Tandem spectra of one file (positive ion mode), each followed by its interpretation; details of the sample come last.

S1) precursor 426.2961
[70.0655;3 C4H8N+|86.0965;7 C5H12N+|95.0603;7 C5H7N2+|110.0713;46 C5H8N3+|112.0869;3 C5H10N3+|120.0814;3 C8H10N+|121.1011;3 C9H13+|156.0769;21 C6H10N3O2+|380.2906;15 C21H38N3O3+ (CH2O2 lost)|426.2968;100 C22H40N3O5+ (precursor)]
Interpretation: Ion C22H40N3O5+, likely [M+H]+ of C22H39N3O5; structure open. Confidence 0.86. Observed at 3.7 min.
Possible structures for C22H39N3O5 [M+H]+ (probability): 0.11 O=C(CCCCCCCCC(O)CCCCCCO)NC(Cc1cnc[nH]1)C(=O)O (in silico); 0.06 O=C(CC(O)CCCCCCCCCCCCCO)NC(Cc1c[nH]cn1)C(=O)O (in silico); 0.83 other

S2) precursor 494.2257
[70.0654;4|84.0810;4 C5H10N+|86.0965;17 C5H12N+|146.0580;4 C7H9NNaO+|147.0655;4|184.0737;18 C10H11NNaO+|202.0838;100 C10H13NNaO2+|325.1525;5 C17H22N2NaO3+|369.1406;5 C18H22N2NaO5+|494.2266;70 C25H33N3NaO6+ (precursor)]
Interpretation: The ion is C25H33N3NaO6+. Another ion of the same compound would help confirm this. Confidence 0.92. Observed at 3.8 min.

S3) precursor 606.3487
[72.0811;27 C4H10N+|86.0966;29 C5H12N+|120.0809;100 C8H10N+|201.1235;70 C9H17N2O3+|219.1493;26 C13H19N2O+|229.1183;41 C10H17N2O4+|231.1705;6 C11H23N2O3+|247.1450;12 C14H19N2O2+|331.1655;9 C18H23N2O4+|376.1868;29 C19H26N3O5+]
Interpretation: Ion C30H48N5O8+, likely [M+H]+ of C30H47N5O8; structure open. Confidence 0.99. Observed at 3.8 min.

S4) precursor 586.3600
[70.0654;100 C4H8N+|86.0966;22 C5H12N+|89.0599;10|120.0808;44 C8H10N+|183.1491;31 C10H19N2O+|211.1446;32 C11H19N2O2+|217.1332;12 C13H17N2O+|229.1548;93 C11H21N2O3+|245.1287;10 C14H17N2O2+|343.1664;12 C19H23N2O4+]
Interpretation: Ion C31H48N5O6+, likely [M+H]+ of C31H47N5O6; structure open. Confidence 0.98. Observed at 3.8 min.

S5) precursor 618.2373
[70.0655;11 C4H8N+|72.0812;8 C4H10N+|86.0965;35 C5H12N+|129.1021;7|148.0041;100 C2H7NNaO3S+|395.2568;32|459.3867;7|484.2477;13|502.2637;10|520.2706;14 C26H43NNaO6S+ (H2O4S lost)]
Interpretation: Ion C26H45NNaO10S2+, likely [M+Na]+ of C26H45NO10S2; structure open. Confidence 0.96. Observed at 3.9 min.
Possible structures for C26H45NO10S2 [M+Na]+ (probability): 0.10 CC(CCC(=O)NCCS(=O)(=O)O)C1CCC2C3C(OS(=O)(=O)O)CC4CC(O)CCC4(C)C3CC(O)C12C; 0.09 3-Sulfocholyltaurine, CC(CCC(=O)NCCS(=O)(=O)O)C1CCC2C3C(O)CC4CC(OS(=O)(=O)O)CCC4(C)C3CC(O)C12C; 0.06 CC(CCC(=O)NCCS(=O)(=O)O)C1CCC2C3C(OS(=O)(=O)O)C(O)C4CC(O)CCC4(C)C3CCC12C; 0.75 other

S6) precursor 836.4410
[70.0655;8 C4H8N+|72.0811;8 C4H10N+|86.0966;100 C5H12N+|120.0809;37 C8H10N+|201.1236;80 C9H17N2O3+|229.1190;44|233.1658;15 C14H21N2O+|261.1594;20 C15H21N2O2+|344.1448;44|376.1884;8]
Interpretation: Ion C39H62N7O13+, likely [M+H]+ of C39H61N7O13; structure open. Class: Polypeptides. Confidence 0.93. Observed at 4.0 min.

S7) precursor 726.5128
[72.0811;60 C4H10N+|86.0965;47 C5H12N+|157.1337;62 C8H17N2O+|185.1287;100 C9H17N2O2+|185.1647;30 C10H21N2O+|199.1443;27 C10H19N2O2+|213.1599;36 C11H21N2O2+|284.1967;93 C14H26N3O3+|383.2655;51|496.3499;25 C25H46N5O5+]
Interpretation: Ion C36H68N7O8+, likely [M+H]+ of C36H67N7O8; structure open. Confidence 0.98. Observed at 4.0 min.

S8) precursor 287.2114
[58.0657;100 C3H8N+|216.1376;11 C14H18NO+ (C4H9N lost)|242.1540;7 C16H20NO+ (C2H7N lost)|244.1693;17 C16H22NO+ (C2H5N lost)|287.2113;35 C18H27N2O+ (precursor)]
Interpretation: Level 4: C18H26N2O | [M+H]+. Observed at 4.0 min.

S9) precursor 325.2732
[69.0702;49 C5H9+|81.0700;59 C6H9+|83.0856;32 C6H11+|93.0699;52 C7H9+|95.0492;100 C6H7O+|95.0856;47 C7H11+|109.0648;37 C7H9O+|109.1013;38 C8H13+|121.1012;32 C9H13+|325.2735;35 C20H37O3+ (precursor)]
Interpretation: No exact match. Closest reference: Chaulmoogric Acid, O=C(O)CCCCCCCCCCCCC1C=CCC1 ([M+H]+ 281.2475), shifted by +44.0262 (+C2H4O). Formula C20H36O3, [M+H]+. Treat the relationship as a lead only. Observed at 4.1 min.

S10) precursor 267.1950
[81.0701;16 C6H9+|83.0857;15 C6H11+|93.0699;33 C7H9+|107.0859;30 C8H11+|121.1016;52 C9H13+|123.0441;29 C7H7O2+|133.1012;16 C10H13+|135.1166;28 C10H15+|137.0965;16 C9H13O+|249.1849;100 C16H25O2+ (H2O lost)]
Interpretation: The ion is C16H27O3+. Confidence 0.99. Observed at 4.4 min.

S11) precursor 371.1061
[70.0655;14 C4H8N+|116.0707;18 C5H10NO2+|133.1013;2|228.0479;100 C13H10NOS+|229.0513;8|256.0424;3|274.0532;19 C14H12NO3S+ (C5H7NO lost)|353.2495;5|371.1058;14 C19H19N2O4S+ (precursor)]
Interpretation: The ion is C19H19N2O4S+. Class: Carboxylic acids and derivatives. Confidence 0.97. Observed at 4.4 min.

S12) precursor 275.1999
[91.0542;21 C7H7+|105.0701;33 C8H9+|119.0855;44 C9H11+|133.1011;32 C10H13+|145.1013;20 C11H13+|147.1167;30 C11H15+|159.1174;20 C12H15+|202.0317;27|224.1246;27|275.2001;100 C18H27O2+ (precursor)]
Interpretation: The ion is C18H27O2+. Confidence 1.00. Observed at 4.5 min.

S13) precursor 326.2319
[69.0702;9 C5H9+|81.0701;23 C6H9+|86.0965;100 C5H12N+|93.0699;18 C7H9+|95.0855;20 C7H11+|109.1010;9 C8H13+|132.1020;63 C6H14NO2+|133.1011;16 C10H13+|135.1169;21 C10H15+|177.1271;15 C12H17O+]
Interpretation: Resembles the [M+H]+ spectrum of FA 12:2 amide of leucine (m/z 310.2377); the precursor differs by +O. Ion C18H32NO4+, neutral C18H31NO4. Suggests an extra oxygen (hydroxylated or oxidized form). The link is tentative. Observed at 4.5 min.

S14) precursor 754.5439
[72.0811;37 C4H10N+|86.0965;73 C5H12N+|157.1336;54 C8H17N2O+|185.1284;100 C9H17N2O2+|185.1648;30 C10H21N2O+|213.1598;31 C11H21N2O2+|227.1755;24 C12H23N2O2+|284.1965;94 C14H26N3O3+|397.2814;47|510.3652;17 C26H48N5O5+]
Interpretation: Ion C38H72N7O8+, likely [M+H]+ of C38H71N7O8; structure open. Confidence 0.97. Observed at 4.7 min.

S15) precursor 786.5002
[85.0285;70 C4H5O2+|95.0854;43 C7H11+|97.0285;52 C5H5O2+|175.1486;30 C13H19+|177.1640;32 C13H21+|189.1641;35 C14H21+|201.1634;40 C15H21+|421.3464;56 C30H45O+|439.3572;100 C30H47O2+|457.3678;48 C30H49O3+]
Interpretation: Ion C41H72NO13+, likely [M+NH4]+ of C41H68O13; structure open. Confidence 0.98. Observed at 4.8 min.

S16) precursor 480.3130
[75.0265;100 C3H7S+|92.0528;24 C3H10NS+|126.0221;12 C2H8NO3S+|243.1381;13 C16H19O2+|307.2417;24|331.0816;33|335.2362;38 C24H31O+|353.2475;24 C24H33O2+|426.2826;10 C27H40NOS+ (3 H2O lost)|480.3159;58 C27H46NO4S+ (precursor)]
Interpretation: Ion C27H46NO4S+, likely [M+H]+ of C27H45NO4S; structure open. Confidence 0.94. Observed at 4.8 min.
Possible structures for C27H45NO4S [M+H]+ (probability): 0.19 CSCCNC(=O)CCC(C)C1CCC2C3C(O)CC4CC(O)CCC4(C)C3CC(=O)C12C (in silico); 0.81 other

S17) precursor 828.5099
[69.0339;24 C4H5O+|85.0286;64 C4H5O2+|97.0286;46 C5H5O2+|109.0285;83 C6H5O2+|127.0389;90 C6H7O3+|145.0501;32 C6H9O4+|169.0499;21 C8H9O4+|187.0603;81 C8H11O5+|205.0709;100 C8H13O6+|457.3677;19 C30H49O3+]
Interpretation: Ion C43H74NO14+, likely [M+NH4]+ of C43H70O14; structure open. Class: Prenol lipids. Confidence 0.96. Observed at 5.1 min.

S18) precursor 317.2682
[69.0702;82 C5H9+|81.0701;52 C6H9+|83.0857;87 C6H11+|95.0856;53 C7H11+|97.1012;100 C7H13+|109.1013;38 C8H13+|111.1169;38 C8H15+|121.1012;38 C9H13+|245.2265;37|263.2369;46 C18H31O+ (3 H2O lost)]
Interpretation: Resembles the [M+H]+ spectrum of 16-hydroxypalmitic acid (O=C(O)CCCCCCCCCCCCCCCO, m/z 273.2424); the precursor differs by +C2H4O. That gives C18H36O4 ([M+H]+). The formula is firmer than the structure. Observed at 5.1 min.

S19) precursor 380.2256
[69.0704;9 C5H9+|75.0265;79 C3H7S+|92.0530;22 C3H10NS+|111.1171;9 C8H15+|139.1118;7 C9H15O+|151.0755;100 C9H11O2+|191.1075;35 C12H15O2+|230.1577;79 C12H24NOS+|242.1563;16|271.1696;7 C18H23O2+]
Interpretation: Ion C21H34NO3S+, likely [M+H]+ of C21H33NO3S; structure open. Confidence 0.98. Observed at 5.4 min.
Possible structures for C21H33NO3S [M+H]+ (probability): 0.21 CSCCNC(=O)C(C)CCCC1(C)CCc2cc(O)c(C)c(C)c2O1 (in silico); 0.79 other

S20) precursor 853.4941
[81.0336;14 C5H5O+|85.0284;13 C4H5O2+|95.0855;12 C7H11+|97.0284;17 C5H5O2+|109.0285;100 C6H5O2+|127.0390;75 C6H7O3+|169.0497;23 C8H9O4+|187.0602;33 C8H11O5+|229.0710;10 C10H13O6+|247.0808;24 C10H15O7+]
Interpretation: Ion C45H73O15+, likely [M+H]+ of C45H72O15; structure open. Confidence 0.96. Observed at 5.4 min.

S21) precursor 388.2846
[62.0605;37 C2H8NO+|81.0701;8 C6H9+|91.0542;14 C7H7+|105.0699;100 C8H9+|106.0734;18|119.0853;7 C9H11+|145.1013;8 C11H13+|147.1166;16 C11H15+|325.2523;22 C23H33O+ (CH5NO2 lost)|371.2578;15 C24H35O3+ (NH3 lost)]
Interpretation: The ion is C24H38NO3+. Confidence 0.99. Observed at 5.5 min.

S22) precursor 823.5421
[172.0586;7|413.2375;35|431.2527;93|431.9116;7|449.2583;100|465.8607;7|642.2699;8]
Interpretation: Unknown. Observed at 5.7 min.

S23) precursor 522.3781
[60.0812;21 C3H10N+|85.0286;100 C4H5O2+|123.0440;62 C7H7O2+|135.1169;4|144.1019;3|326.8411;4|361.2740;28 C23H37O3+|437.2624;5|463.3047;4|522.3789;75 C30H52NO6+ (precursor)]
Interpretation: Ion C30H52NO6+, likely [M+H]+ of C30H51NO6; structure open. Class: Fatty Acyls. Confidence 0.96. Observed at 5.8 min.
Possible structures for C30H51NO6 [M+H]+ (probability): 0.18 C[N+](C)(C)CC(CC(=O)[O-])OC(=O)CCCCCCCCCCCCCCCCc1cc(O)cc(O)c1 (in silico); 0.03 CC(CCCCCCCCCCCCCCc1cc(O)cc(O)c1)C(=O)OC(CC(=O)[O-])C[N+](C)(C)C (in silico); 0.79 other

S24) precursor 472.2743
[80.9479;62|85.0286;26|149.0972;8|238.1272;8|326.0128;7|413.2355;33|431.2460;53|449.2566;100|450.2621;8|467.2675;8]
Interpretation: No annotation. Observed at 5.8 min.

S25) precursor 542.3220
[69.0703;7 C5H9+|86.0965;36 C5H12N+|93.9619;6|94.1253;6|104.1069;9 C5H14NO+|146.9816;100 C2H5NaO4P+|315.2656;6 C20H36NaO+|337.2730;24|483.2486;39 C23H41NaO7P+ (C3H9N lost)|522.7117;7]
Interpretation: Ion C26H50NNaO7P+, likely [M+Na]+ of C26H50NO7P; structure open. Confidence 0.95. Observed at 5.9 min.

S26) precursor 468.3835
[95.0857;39 C7H11+|97.0649;29 C6H9O+|109.1014;38 C8H13+|161.1325;31 C12H17+|175.1482;29 C13H19+|177.1640;32 C13H21+|189.1640;69 C14H21+|193.1587;41 C13H21O+|201.1640;33 C15H21+|205.1588;100 C14H21O+]
Interpretation: Tentative composition C31H50NO2+. Another ion of the same compound would help confirm this. Confidence 0.65. Observed at 6.3 min.

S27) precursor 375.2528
[90.9767;11|95.0855;3|149.0963;6 C10H13O+|150.0999;3|151.0755;100 C9H11O2+|152.0791;6|163.0753;6 C10H11O2+|189.0908;7 C12H13O2+|191.1066;20 C12H15O2+|375.2475;6]
Interpretation: The ion is C23H35O4+. Confidence 0.95. Observed at 6.5 min.
